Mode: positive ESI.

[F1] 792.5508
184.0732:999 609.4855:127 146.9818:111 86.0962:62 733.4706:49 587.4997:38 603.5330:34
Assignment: Best ion formula, uncertain: C45H79NO8P+. tR 654 s. Energy setting: 30.
Peaks: 86.0962 C5H12N+; 184.0732 C5H15NO4P+

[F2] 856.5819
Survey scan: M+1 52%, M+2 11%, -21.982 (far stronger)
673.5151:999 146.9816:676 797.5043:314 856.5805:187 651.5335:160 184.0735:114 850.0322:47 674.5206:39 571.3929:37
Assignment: Ion C48H84NNaO8P+, likely [M+Na]+ of C48H84NO8P; structure open. Likely class: Glycerophospholipids. Estimated probability 0.94. tR 648 s. Energy setting: 30.
Peaks: 146.9816 C2H5NaO4P+; 651.5335 C43H71O4+; 856.5805 precursor

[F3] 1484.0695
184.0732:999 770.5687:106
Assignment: Unassigned. tR 643 s. Energy setting: 30.

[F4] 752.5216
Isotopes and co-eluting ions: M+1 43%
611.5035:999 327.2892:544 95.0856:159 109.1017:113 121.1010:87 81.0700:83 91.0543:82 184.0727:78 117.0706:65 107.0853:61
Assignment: The ion is C42H75NO8P+. Likely class: Glycerophospholipids. Estimated probability 1.00. tR 645 s. Energy setting: 30.
Peaks: 81.0700 C6H9+; 91.0543 C7H7+; 95.0856 C7H11+; 107.0853 C8H11+; 109.1017 C8H13+; 117.0706 C9H9+; 121.1010 C9H13+; 184.0727 C5H15NO4P+; 327.2892 C20H39O3+; 611.5035 C40H67O4+

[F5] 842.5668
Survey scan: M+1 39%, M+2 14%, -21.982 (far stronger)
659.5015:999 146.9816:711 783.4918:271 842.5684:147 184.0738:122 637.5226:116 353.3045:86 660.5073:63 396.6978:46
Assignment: Ion C47H82NNaO8P+, likely [M+Na]+ of C47H82NO8P; structure open. Likely class: Glycerophospholipids. Estimated probability 0.97. tR 651 s. Energy setting: 30.
Peaks: 146.9816 C2H5NaO4P+; 353.3045 C22H41O3+; 783.4918 C44H73NaO8P+ (C3H9N lost); 842.5684 precursor

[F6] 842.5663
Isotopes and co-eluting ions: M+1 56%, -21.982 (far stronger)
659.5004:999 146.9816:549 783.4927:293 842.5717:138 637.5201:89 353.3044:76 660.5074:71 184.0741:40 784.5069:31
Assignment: Ion C47H82NNaO8P+, likely [M+Na]+ of C47H82NO8P; structure open. Likely class: Glycerophospholipids. Estimated probability 0.97. tR 645 s. Energy setting: 30.
Peaks: 146.9816 C2H5NaO4P+; 353.3044 C22H41O3+; 660.5074 C38H72NNaO4P+; 783.4927 C44H73NaO8P+ (C3H9N lost); 842.5717 precursor

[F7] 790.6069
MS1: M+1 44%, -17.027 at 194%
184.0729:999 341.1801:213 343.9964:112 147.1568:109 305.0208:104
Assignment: Unknown. tR 651 s. Energy setting: 30.

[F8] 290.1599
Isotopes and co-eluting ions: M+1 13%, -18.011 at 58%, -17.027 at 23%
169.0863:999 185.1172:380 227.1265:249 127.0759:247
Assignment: Ion C13H24NO6+, likely [M+NH4]+ of C13H20O6; structure open. Estimated probability 0.93. tR 646 s. Energy setting: 30.
Peaks: 127.0759 C7H11O2+; 169.0863 C9H13O3+; 185.1172 C10H17O3+; 227.1265 C12H19O4+ (CH5NO2 lost)

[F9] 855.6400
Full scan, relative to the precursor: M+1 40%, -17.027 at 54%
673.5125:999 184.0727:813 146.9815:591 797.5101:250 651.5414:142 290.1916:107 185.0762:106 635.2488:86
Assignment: Not annotated. tR 653 s. Energy setting: 30.

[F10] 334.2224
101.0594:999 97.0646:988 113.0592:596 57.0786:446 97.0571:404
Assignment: The ion is C16H32NO6+. Estimated probability 0.90. tR 654 s. Energy setting: 30.
Peaks: 97.0646 C6H9O+; 101.0594 C5H9O2+; 113.0592 C6H9O2+

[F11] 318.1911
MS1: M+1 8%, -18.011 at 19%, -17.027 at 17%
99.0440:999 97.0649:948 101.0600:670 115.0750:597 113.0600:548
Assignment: Best ion formula, uncertain: C15H28NO6+. Estimated probability 0.87. tR 655 s. Energy setting: 30.
Peaks: 97.0649 C6H9O+; 99.0440 C5H7O2+; 101.0600 C5H9O2+; 113.0600 C6H9O2+; 115.0750 C6H11O2+

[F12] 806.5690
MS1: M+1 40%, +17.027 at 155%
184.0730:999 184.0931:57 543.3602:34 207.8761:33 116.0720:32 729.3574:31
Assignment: PC 38:6, C46H80NO8P, [M+H]+; phosphatidylcholine by its class-specific fragments. tR 652 s. Energy setting: 30.
Peaks: 184.0730 C5H15NO4P+

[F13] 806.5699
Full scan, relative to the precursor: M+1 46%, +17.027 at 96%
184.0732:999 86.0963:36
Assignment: Lipid PC 38:6 (C46H80NO8P, [M+H]+); chains and positions are not fixed. Estimated probability 0.95. tR 646 s. Energy setting: 30.
Peaks: 184.0732 C5H15NO4P+

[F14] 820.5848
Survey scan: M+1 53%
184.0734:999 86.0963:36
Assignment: Ion C47H83NO8P+, likely [M+H]+ of C47H82NO8P; structure open. Likely class: Glycerophospholipids. Estimated probability 0.96. tR 653 s. Energy setting: 30.
Peaks: 184.0734 C5H15NO4P+

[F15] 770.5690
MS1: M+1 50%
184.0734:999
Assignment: Ion C43H81NO8P+, likely [M+H]+ of C43H80NO8P; structure open. Likely class: Glycerophospholipids. Estimated probability 0.98. tR 655 s. Energy setting: 30.
Peaks: 184.0734 C5H15NO4P+

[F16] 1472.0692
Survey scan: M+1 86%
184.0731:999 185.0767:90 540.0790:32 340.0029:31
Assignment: Not annotated. tR 644 s. Energy setting: 30.

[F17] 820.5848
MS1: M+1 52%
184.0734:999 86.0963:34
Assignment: Ion C47H83NO8P+, likely [M+H]+ of C47H82NO8P; structure open. Likely class: Glycerophospholipids. Estimated probability 0.96. tR 647 s. Energy setting: 30.
Peaks: 184.0734 C5H15NO4P+

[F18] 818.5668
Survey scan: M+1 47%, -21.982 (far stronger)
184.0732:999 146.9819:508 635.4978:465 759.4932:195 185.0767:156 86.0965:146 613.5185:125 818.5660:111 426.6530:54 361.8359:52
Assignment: The ion is C45H82NNaO8P+. Likely class: Glycerophospholipids. Estimated probability 0.94. tR 648 s. Energy setting: 30.
Peaks: 86.0965 C5H12N+; 146.9819 C2H5NaO4P+; 613.5185 C40H69O4+; 759.4932 C42H73NaO8P+ (C3H9N lost); 818.5660 precursor

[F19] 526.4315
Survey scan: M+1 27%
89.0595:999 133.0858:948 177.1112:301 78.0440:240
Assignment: Ion C27H60NO8+, likely [M+NH4]+ of C27H56O8; structure open. Likely class: Organooxygen compounds. Estimated probability 0.95. tR 647 s. Energy setting: 30.
Candidates for C27H56O8 [M+NH4]+, with the chance of each: CCCCCCCCCCCCCOCCOCCOCCOCCOCCOCCOCCO, p=0.19; CCCCCCCCCCCC(C)OCCOCCOCCOCCOCCOCCOCCO (in silico), p=0.10; something else, p=0.71

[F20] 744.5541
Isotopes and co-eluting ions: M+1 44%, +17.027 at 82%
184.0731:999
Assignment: The ion is C41H79NO8P+. Likely class: Glycerophospholipids. Estimated probability 0.94. tR 645 s. Energy setting: 30.
Peaks: 184.0731 C5H15NO4P+

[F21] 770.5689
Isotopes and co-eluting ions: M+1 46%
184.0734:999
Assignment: Ion C43H81NO8P+, likely [M+H]+ of C43H80NO8P; structure open. Likely class: Glycerophospholipids. Estimated probability 0.98. tR 649 s. Energy setting: 30.
Peaks: 184.0734 C5H15NO4P+

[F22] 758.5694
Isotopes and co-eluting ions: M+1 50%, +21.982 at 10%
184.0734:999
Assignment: Lipid PC 34:2 (C42H80NO8P, [M+H]+); chains and positions are not fixed. Estimated probability 0.99. tR 644 s. Energy setting: 30.
Peaks: 184.0734 C5H15NO4P+

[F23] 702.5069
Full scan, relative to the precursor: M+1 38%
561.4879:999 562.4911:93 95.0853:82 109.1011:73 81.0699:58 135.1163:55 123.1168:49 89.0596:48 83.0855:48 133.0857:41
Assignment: PE 33:2, C38H72NO8P, [M+H]+; phosphatidylethanolamine by its class-specific fragments. tR 652 s. Energy setting: 30.
Peaks: 81.0699 C6H9+; 83.0855 C6H11+; 95.0853 C7H11+; 109.1011 C8H13+; 123.1168 C9H15+; 135.1163 C10H15+; 561.4879 C36H65O4+

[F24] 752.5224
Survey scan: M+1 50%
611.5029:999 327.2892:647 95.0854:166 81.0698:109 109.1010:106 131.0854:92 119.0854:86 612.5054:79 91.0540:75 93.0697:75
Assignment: Level 3: PE 37:5 | C42H74NO8P | [M+H]+. Sum composition; the individual chains are not resolved. tR 650 s. Energy setting: 30.
Peaks: 81.0698 C6H9+; 91.0540 C7H7+; 93.0697 C7H9+; 95.0854 C7H11+; 109.1010 C8H13+; 119.0854 C9H11+; 131.0854 C10H11+; 327.2892 C20H39O3+; 611.5029 C40H67O4+

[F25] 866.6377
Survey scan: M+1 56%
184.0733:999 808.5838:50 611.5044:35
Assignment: Not annotated. tR 655 s. Energy setting: 30.

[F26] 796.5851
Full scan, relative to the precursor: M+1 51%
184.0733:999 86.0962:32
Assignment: Best ion formula, uncertain: C45H83NO8P+. tR 651 s. Energy setting: 30.
Peaks: 184.0733 C5H15NO4P+

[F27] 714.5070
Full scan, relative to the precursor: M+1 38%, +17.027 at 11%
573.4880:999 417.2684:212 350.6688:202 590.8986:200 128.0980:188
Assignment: [M+H]+ of PE 34:3, C39H72NO8P (rule-based lipid annotation). Sum composition; the individual chains are not resolved. tR 654 s. Energy setting: 30.
Peaks: 573.4880 C37H65O4+

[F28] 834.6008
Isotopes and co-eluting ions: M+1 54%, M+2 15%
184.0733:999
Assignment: Ion C48H85NO8P+, likely [M+H]+ of C48H84NO8P; structure open. Likely class: Glycerophospholipids. Estimated probability 0.99. tR 647 s. Energy setting: 30.
Peaks: 184.0733 C5H15NO4P+

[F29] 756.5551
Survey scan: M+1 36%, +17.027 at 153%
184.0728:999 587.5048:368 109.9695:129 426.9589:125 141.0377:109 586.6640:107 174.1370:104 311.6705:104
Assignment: PC 34:3, C42H78NO8P, [M+H]+; phosphatidylcholine by its class-specific fragments. tR 651 s. Energy setting: 30.
Peaks: 184.0728 C5H15NO4P+; 587.5048 C41H65NO+•

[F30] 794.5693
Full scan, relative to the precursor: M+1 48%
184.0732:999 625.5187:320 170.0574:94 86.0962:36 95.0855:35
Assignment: The ion is C45H81NO8P+. Likely class: Glycerophospholipids. Estimated probability 1.00. tR 651 s. Energy setting: 30.
Peaks: 170.0574 C4H13NO4P+; 184.0732 C5H15NO4P+; 625.5187 C41H69O4+

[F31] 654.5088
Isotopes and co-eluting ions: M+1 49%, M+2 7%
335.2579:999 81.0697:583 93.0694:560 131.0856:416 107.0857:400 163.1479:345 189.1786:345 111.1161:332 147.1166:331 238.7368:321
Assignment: Ion C41H68NO5+, likely [M+NH4]+ of C41H64O5; structure open. Estimated probability 1.00. tR 655 s. Energy setting: 30.
Peaks: 81.0697 C6H9+; 93.0694 C7H9+; 107.0857 C8H11+; 111.1161 C8H15+; 131.0856 C10H11+; 147.1166 C11H15+; 163.1479 C12H19+; 335.2579 C21H35O3+

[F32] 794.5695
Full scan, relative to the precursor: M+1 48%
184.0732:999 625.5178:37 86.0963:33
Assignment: The ion is C45H81NO8P+. Likely class: Glycerophospholipids. Estimated probability 1.00. tR 644 s. Energy setting: 30.
Peaks: 184.0732 C5H15NO4P+

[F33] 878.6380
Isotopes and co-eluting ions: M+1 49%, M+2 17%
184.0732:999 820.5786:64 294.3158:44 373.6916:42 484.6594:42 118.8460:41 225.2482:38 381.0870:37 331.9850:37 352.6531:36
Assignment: Not annotated. tR 649 s. Energy setting: 30.

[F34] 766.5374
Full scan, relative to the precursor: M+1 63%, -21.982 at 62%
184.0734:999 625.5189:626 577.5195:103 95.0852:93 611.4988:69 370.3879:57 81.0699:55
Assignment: The ion is C43H77NO8P+. Likely class: Glycerophospholipids. Estimated probability 1.00. tR 650 s. Energy setting: 30.
Peaks: 81.0699 C6H9+; 95.0852 C7H11+; 184.0734 C5H15NO4P+; 577.5195 C37H69O4+; 611.4988 C33H72O7P+; 625.5189 C41H69O4+

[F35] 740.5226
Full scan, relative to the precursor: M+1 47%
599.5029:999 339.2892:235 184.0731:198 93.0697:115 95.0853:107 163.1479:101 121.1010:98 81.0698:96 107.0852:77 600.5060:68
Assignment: The ion is C41H75NO8P+. Likely class: Glycerophospholipids. Estimated probability 1.00. tR 652 s. Energy setting: 30.
Peaks: 81.0698 C6H9+; 93.0697 C7H9+; 95.0853 C7H11+; 107.0852 C8H11+; 121.1010 C9H13+; 163.1479 C12H19+; 184.0731 C5H15NO4P+; 339.2892 C21H39O3+; 599.5029 C39H67O4+

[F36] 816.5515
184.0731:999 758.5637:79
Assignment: The ion is C45H80NNaO8P+. Likely class: Glycerophospholipids. This ion alone may not settle the call. Estimated probability 0.98. tR 654 s. Energy setting: 30.

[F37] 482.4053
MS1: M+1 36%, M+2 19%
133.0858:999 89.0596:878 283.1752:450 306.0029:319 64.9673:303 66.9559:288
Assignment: Ion C25H56NO7+, likely [M+NH4]+ of C25H52O7; structure open. Likely class: Organooxygen compounds. Estimated probability 0.95. tR 645 s. Energy setting: 30.
Candidates for C25H52O7 [M+NH4]+, with the chance of each: CCCCCCCCCCCCCOCCOCCOCCOCCOCCOCCO, p=0.30; CCCCCCCCCCCC(C)OCCOCCOCCOCCOCCOCCO (in silico), p=0.04; CC(C)CCCCCCCCCCOCCOCCOCCOCCOCCOCCO, p=0.03; something else, p=0.63
Peaks: 283.1752 C12H27O7+

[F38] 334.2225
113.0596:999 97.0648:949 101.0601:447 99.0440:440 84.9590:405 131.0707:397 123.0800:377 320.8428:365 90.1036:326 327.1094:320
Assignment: The ion is C16H32NO6+. Estimated probability 0.95. tR 648 s. Energy setting: 30.
Peaks: 97.0648 C6H9O+; 99.0440 C5H7O2+; 101.0601 C5H9O2+; 113.0596 C6H9O2+; 123.0800 C8H11O+; 131.0707 C6H11O3+

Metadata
Acquired on: Thermo Orbitrap ID-X Tribrid
Study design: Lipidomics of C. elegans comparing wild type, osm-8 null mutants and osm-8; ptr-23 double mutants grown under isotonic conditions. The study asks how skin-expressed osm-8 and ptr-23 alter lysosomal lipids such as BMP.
Run type: pooled QC
Method: positive mode lipidomics, C18
Sample metadata: material: Worms; chromatography: Reversed phase; Thermo Accucore Vanquish C18+ UHPLC (100 x 2.1mm, 1.5um)
Data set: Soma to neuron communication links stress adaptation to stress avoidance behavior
